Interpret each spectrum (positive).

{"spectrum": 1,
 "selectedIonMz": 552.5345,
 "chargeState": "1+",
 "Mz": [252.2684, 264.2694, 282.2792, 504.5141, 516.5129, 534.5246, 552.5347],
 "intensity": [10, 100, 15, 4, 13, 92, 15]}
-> Head-group and chain ions give ceramide: Cer 18:1;O2/17:0, C35H69NO3, [M+H]+. Eluted at 425 s.
Fragment ions: 252.2684: C17H34N+ | 264.2694: C18H34N+ | 282.2792: C18H36NO+ | 516.5129: C35H66NO+ loss of 2 H2O | 534.5246: C35H68NO2+ loss of H2O | 552.5347: precursor

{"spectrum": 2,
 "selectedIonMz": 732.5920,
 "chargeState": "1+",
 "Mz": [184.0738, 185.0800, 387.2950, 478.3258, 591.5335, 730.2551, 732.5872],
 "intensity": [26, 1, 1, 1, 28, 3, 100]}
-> ether phosphatidylcholine; PC O-33:1; C41H82NO7P; [M+H]+. Eluted at 426 s.
Fragment ions: 184.0738: C5H15NO4P+ | 591.5335: C38H71O4+ loss of C3H12NO3P | 732.5872: precursor

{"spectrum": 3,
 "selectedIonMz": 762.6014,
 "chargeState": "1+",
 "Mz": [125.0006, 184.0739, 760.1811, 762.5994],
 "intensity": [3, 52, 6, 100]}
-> Lipid: PC 34:0 (C42H84NO8P, [M+H]+). Eluted at 426 s.
Fragment ions: 125.0006: C2H6O4P+ | 184.0739: C5H15NO4P+ | 762.5994: precursor

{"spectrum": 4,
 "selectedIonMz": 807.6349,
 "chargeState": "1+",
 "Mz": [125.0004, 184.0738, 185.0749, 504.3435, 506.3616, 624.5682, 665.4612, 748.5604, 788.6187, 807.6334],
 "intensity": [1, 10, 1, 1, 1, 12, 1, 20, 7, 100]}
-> [M+Na]+ of SM 40:2;O2, C45H89N2O6P. (p = 0.96). Eluted at 432 s.
Fragment ions: 506.3616: C26H53NO6P+ | 624.5682: C40H75NNaO2+ loss of C5H14NO4P | 748.5604: C42H80NNaO6P+ loss of C3H9N | 807.6334: precursor

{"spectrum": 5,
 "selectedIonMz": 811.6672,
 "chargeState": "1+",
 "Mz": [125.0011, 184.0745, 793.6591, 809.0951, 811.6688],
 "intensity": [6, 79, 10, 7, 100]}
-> SM 42:3;O2, C47H91N2O6P, [M+H]+; sphingomyelin by its class-specific fragments. Eluted at 435 s.
Fragment ions: 184.0745: C5H15NO4P+ | 793.6591: C47H90N2O5P+ loss of H2O | 811.6688: precursor

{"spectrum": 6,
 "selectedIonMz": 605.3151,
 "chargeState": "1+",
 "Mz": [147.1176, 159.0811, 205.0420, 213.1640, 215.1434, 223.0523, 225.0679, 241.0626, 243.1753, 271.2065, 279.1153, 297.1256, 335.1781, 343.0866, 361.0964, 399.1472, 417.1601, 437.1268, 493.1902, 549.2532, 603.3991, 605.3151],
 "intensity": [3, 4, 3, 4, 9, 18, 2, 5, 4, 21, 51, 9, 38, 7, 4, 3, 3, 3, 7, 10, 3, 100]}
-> C33H50O6P2, [M+H]+: Bis (2,4-di-tert-butylphenyl) pentaerythritol diphosphite or an isomer (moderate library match). CC(C)(C)c1ccc(OP2OCC3(CO2)COP(Oc2ccc(C(C)(C)C)cc2C(C)(C)C)OC3)c(C(C)(C)C)c1. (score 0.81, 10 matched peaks). Eluted at 435 s.
Fragment ions: 159.0811: C11H11O+ | 213.1640: C16H21+ | 215.1434: C15H19O+ | 223.0523: C11H12O3P+ | 243.1753: C17H23O+ | 271.2065: C19H27O+ | 279.1153: C15H20O3P+ | 335.1781: C19H28O3P+ | 605.3151: precursor

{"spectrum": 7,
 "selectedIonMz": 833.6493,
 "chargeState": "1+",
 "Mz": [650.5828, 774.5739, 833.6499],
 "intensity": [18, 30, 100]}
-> [M+Na]+ of SM 42:3;O2, C47H91N2O6P. (p = 1.00). Eluted at 437 s.
Fragment ions: 774.5739: C44H82NNaO6P+ loss of C3H9N | 833.6499: precursor

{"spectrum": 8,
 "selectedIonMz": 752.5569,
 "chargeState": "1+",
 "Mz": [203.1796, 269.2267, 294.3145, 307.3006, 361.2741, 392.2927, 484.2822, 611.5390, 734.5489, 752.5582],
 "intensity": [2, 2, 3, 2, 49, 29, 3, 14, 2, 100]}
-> [M+H]+ of PE O-38:5, C43H78NO7P. (p = 0.99). Eluted at 439 s.
Fragment ions: 203.1796: C15H23+ | 294.3145: C20H40N+ | 361.2741: C23H37O3+ | 392.2927: C20H43NO4P+ | 484.2822: C25H43NO6P+ | 611.5390: C41H71O3+ loss of C2H8NO4P | 734.5489: C43H77NO6P+ loss of H2O | 752.5582: precursor

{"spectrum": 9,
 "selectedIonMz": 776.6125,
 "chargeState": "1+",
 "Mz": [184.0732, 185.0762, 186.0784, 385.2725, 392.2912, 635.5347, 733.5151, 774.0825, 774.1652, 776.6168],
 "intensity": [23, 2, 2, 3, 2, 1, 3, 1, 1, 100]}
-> [M+H]+ of PC 35:0, C43H86NO8P (rule-based lipid annotation). Only the total of carbons and double bonds is known. Eluted at 441 s.
Fragment ions: 184.0732: C5H15NO4P+ | 392.2912: C20H43NO4P+ | 776.6168: precursor

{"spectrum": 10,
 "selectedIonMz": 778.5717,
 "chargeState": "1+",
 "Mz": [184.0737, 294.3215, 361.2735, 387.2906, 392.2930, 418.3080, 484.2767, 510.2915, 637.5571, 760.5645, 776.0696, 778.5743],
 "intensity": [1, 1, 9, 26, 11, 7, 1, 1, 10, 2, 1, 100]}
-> Ion formula C45H81NO7P+; adduct and structure open. Likely class: Glycerophospholipids. (p = 1.00). Eluted at 441 s.
Fragment ions: 184.0737: C5H15NO4P+ | 361.2735: C23H37O3+ | 387.2906: C25H39O3+ | 418.3080: C22H45NO4P+ | 637.5571: C43H73O3+ loss of C2H8NO4P | 760.5645: C45H79NO6P+ loss of H2O | 778.5743: precursor

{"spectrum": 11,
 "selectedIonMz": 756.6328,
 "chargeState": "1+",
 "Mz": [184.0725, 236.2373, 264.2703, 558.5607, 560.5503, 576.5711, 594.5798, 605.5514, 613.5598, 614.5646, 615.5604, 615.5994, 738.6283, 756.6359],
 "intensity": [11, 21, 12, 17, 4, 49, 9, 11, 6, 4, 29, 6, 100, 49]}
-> Likely formula C44H85NO8 ([M+H]+, ion C44H86NO8+). Likely class: Sphingolipids. (p = 0.98). Eluted at 443 s.
Fragment ions: 184.0725: C9H12O4+• | 236.2373: C16H30N+ | 264.2703: C18H34N+ | 558.5607: C38H72NO+ loss of C6H14O7 | 576.5711: C38H74NO2+ loss of C6H12O6 | 594.5798: C38H76NO3+ loss of C6H10O5 | 605.5514: C39H73O4+ loss of C5H13NO4 | 738.6283: C44H84NO7+ loss of H2O | 756.6359: precursor

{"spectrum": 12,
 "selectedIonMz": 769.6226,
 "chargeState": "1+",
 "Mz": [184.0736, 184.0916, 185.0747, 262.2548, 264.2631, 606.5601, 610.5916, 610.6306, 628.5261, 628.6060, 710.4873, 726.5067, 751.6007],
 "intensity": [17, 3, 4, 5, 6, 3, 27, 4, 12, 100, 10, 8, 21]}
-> Ion formula C44H86N2O6P+; adduct and structure open. Likely class: Organic phosphoric acids and derivatives. (p = 0.97). Eluted at 443 s.
Fragment ions: 184.0736: C5H15NO4P+ | 610.5916: C42H76NO+ loss of C2H10NO5P | 628.6060: C42H78NO2+ loss of C2H8NO4P

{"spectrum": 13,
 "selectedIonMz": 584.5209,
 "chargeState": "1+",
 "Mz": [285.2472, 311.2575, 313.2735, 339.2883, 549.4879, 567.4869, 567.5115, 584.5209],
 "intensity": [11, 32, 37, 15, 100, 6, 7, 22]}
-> diacylglycerol; DG 32:1; C35H66O5; [M+NH4]+. Eluted at 448 s.
Fragment ions: 311.2575: C19H35O3+ | 313.2735: C19H37O3+ | 339.2883: C21H39O3+ | 549.4879: C35H65O4+ loss of H2O + NH3 | 584.5209: precursor

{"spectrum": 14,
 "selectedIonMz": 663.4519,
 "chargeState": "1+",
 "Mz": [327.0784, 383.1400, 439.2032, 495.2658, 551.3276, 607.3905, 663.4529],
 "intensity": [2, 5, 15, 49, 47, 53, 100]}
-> C42H63O4P, seen as [M+H]+. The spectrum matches Tris(2,4-di-tert-butylphenyl)phosphate, CC(C)(C)c1ccc(OP(=O)(Oc2ccc(C(C)(C)C)cc2C(C)(C)C)Oc2ccc(C(C)(C)C)cc2C(C)(C)C)c(C(C)(C)C)c1 (MSI level 2). (Organic acids and derivatives > Organic phosphoric acids and derivatives). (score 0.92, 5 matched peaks). Eluted at 454 s.
Fragment ions: 383.1400: C22H24O4P+ | 439.2032: C26H32O4P+ | 495.2658: C30H40O4P+ loss of C12H24 | 551.3276: C34H48O4P+ loss of C8H16 | 607.3905: C38H56O4P+ loss of C4H8 | 663.4529: precursor

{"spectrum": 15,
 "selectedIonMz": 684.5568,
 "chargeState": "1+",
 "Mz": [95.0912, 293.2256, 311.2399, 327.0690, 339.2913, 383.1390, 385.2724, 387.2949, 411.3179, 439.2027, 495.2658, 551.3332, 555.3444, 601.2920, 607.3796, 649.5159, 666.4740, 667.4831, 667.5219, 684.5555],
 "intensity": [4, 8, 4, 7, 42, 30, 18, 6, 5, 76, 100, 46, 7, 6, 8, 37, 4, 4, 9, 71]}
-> Lipid: DG 18:1_22:6 (C43H70O5, [M+NH4]+). Eluted at 454 s.
Fragment ions: 293.2256: C22H29+ | 339.2913: C21H39O3+ | 385.2724: C25H37O3+ | 649.5159: C43H69O4+ loss of H2O + NH3 | 684.5555: precursor

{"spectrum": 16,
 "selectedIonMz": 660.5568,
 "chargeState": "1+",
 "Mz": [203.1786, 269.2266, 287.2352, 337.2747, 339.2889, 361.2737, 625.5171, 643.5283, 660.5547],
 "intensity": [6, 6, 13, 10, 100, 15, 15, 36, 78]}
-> Lipid: DG 18:1_20:4 (C41H70O5, [M+NH4]+). Eluted at 456 s.
Fragment ions: 203.1786: C15H23+ | 269.2266: C20H29+ | 337.2747: C21H37O3+ | 339.2889: C21H39O3+ | 361.2737: C23H37O3+ | 625.5171: C41H69O4+ loss of H2O + NH3 | 643.5283: C41H71O5+ loss of NH3 | 660.5547: precursor

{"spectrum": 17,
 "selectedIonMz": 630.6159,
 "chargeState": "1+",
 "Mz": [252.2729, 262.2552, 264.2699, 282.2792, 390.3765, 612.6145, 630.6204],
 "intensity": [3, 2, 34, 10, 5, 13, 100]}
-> Ion formula C42H80NO2+; adduct and structure open. Likely class: Sphingolipids. (p = 1.00). Eluted at 458 s.
Fragment ions: 264.2699: C18H34N+ | 282.2792: C18H36NO+ | 630.6204: precursor

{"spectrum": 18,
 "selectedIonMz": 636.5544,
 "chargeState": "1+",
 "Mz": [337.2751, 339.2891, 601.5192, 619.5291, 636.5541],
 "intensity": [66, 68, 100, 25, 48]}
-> [M+NH4]+ of DG 18:1_18:2, C39H70O5 (rule-based lipid annotation). Double-bond positions are not determined. Eluted at 458 s.
Fragment ions: 337.2751: C21H37O3+ | 339.2891: C21H39O3+ | 601.5192: C39H69O4+ loss of H2O + NH3 | 619.5291: C39H71O5+ loss of NH3 | 636.5541: precursor

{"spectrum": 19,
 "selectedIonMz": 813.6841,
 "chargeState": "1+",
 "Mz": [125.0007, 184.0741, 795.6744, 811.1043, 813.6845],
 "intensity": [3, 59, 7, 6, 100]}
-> Level 3: SM 42:2;O2 | C47H93N2O6P | [M+H]+. Eluted at 461 s.
Fragment ions: 125.0007: C2H6O4P+ | 184.0741: C5H15NO4P+ | 795.6744: C47H92N2O5P+ loss of H2O | 813.6845: precursor

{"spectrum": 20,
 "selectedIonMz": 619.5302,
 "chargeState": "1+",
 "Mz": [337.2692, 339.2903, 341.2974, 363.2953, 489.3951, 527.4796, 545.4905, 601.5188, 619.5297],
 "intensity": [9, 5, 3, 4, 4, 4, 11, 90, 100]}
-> Likely formula C39H70O5 ([M+H]+, ion C39H71O5+). (p = 0.96). Eluted at 464 s.
Fragment ions: 339.2903: C21H39O3+ | 489.3951: C31H53O4+ loss of C8H18O | 545.4905: C36H65O3+ loss of C3H6O2 | 601.5188: C39H69O4+ loss of H2O | 619.5297: precursor

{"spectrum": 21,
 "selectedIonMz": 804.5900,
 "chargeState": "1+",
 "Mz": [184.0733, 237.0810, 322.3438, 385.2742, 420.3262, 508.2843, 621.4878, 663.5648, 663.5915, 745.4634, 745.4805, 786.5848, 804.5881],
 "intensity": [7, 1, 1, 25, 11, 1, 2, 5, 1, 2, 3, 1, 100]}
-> Ion formula C47H83NO7P+; adduct and structure open. Likely class: Glycerophospholipids. (p = 0.95). Eluted at 465 s.
Fragment ions: 184.0733: C5H15NO4P+ | 385.2742: C25H37O3+ | 508.2843: C27H43NO6P+ | 786.5848: C47H81NO6P+ loss of H2O | 804.5881: precursor

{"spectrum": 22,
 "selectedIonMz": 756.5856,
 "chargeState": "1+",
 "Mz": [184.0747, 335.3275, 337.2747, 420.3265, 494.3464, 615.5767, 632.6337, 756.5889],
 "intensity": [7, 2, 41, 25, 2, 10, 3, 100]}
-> Ion formula C43H83NO7P+; adduct and structure open. Likely class: Glycerophospholipids. (p = 1.00). Eluted at 470 s.
Fragment ions: 337.2747: C21H37O3+ | 420.3265: C22H47NO4P+ | 632.6337: C42H82NO2+ loss of CHO5P | 756.5889: precursor

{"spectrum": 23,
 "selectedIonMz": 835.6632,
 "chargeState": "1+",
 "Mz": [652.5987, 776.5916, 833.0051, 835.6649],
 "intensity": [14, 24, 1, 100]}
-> [M+Na]+ of SM 42:2;O2, C47H93N2O6P. (p = 0.99). Eluted at 471 s.
Fragment ions: 776.5916: C44H84NNaO6P+ loss of C3H9N | 835.6649: precursor

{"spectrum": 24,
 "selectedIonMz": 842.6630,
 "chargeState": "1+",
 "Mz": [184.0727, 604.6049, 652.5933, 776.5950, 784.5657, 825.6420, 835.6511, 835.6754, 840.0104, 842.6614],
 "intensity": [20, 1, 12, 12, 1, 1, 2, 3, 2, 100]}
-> Lipid: PC 40:2 (C48H92NO8P, [M+H]+). Eluted at 471 s.
Fragment ions: 184.0727: C5H15NO4P+ | 604.6049: C40H78NO2+ | 776.5950: C46H83NO6P+ loss of C2H10O2 | 842.6614: precursor

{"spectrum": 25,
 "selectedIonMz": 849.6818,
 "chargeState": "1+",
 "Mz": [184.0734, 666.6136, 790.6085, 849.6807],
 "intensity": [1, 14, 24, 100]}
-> [M+Na]+ of SM 43:2;O2, C48H95N2O6P. (p = 0.99). Eluted at 472 s.
Fragment ions: 790.6085: C45H86NNaO6P+ loss of C3H9N | 849.6807: precursor

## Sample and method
Organism or sample type: Homo sapiens
Material: plasma
Method: QTOF positive mode
Title: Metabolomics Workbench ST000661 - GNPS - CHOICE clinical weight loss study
